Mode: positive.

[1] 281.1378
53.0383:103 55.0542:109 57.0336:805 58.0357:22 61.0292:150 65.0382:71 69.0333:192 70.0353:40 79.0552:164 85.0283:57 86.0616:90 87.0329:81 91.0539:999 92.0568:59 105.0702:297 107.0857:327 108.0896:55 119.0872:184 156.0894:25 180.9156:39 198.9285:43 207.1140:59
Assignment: The ion is C15H21O5+. RT 461 s.
Annotated peaks: 107.0857 C8H11+; 105.0702 C8H9+; 91.0539 C7H7+; 85.0283 C4H5O2+; 79.0552 C6H7+; 69.0333 C4H5O+; 65.0382 C5H5+; 61.0292 C2H5O2+; 57.0336 C3H5O+; 55.0542 C4H7+; 53.0383 C4H5+

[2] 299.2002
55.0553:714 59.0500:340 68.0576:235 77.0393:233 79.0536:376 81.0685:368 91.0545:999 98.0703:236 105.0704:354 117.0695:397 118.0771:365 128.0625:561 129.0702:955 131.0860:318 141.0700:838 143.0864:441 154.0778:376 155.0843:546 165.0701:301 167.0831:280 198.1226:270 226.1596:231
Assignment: The ion is C20H27O2+. RT 477 s.
Annotated peaks: 154.0778 C12H10+•; 143.0864 C11H11+; 141.0700 C11H9+; 131.0860 C10H11+; 129.0702 C10H9+; 128.0625 C10H8+•; 118.0771 C9H10+•; 117.0695 C9H9+; 105.0704 C8H9+; 91.0545 C7H7+; 79.0536 C6H7+; 77.0393 C6H5+; 59.0500 C3H7O+; 55.0553 C4H7+

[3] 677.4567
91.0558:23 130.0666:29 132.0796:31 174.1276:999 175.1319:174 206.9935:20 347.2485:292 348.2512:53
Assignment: Not annotated. RT 456 s.

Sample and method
Organism or sample type: Tolypocladium inflatum
Acquired on: 6545 Q-TOF LC/MS
Study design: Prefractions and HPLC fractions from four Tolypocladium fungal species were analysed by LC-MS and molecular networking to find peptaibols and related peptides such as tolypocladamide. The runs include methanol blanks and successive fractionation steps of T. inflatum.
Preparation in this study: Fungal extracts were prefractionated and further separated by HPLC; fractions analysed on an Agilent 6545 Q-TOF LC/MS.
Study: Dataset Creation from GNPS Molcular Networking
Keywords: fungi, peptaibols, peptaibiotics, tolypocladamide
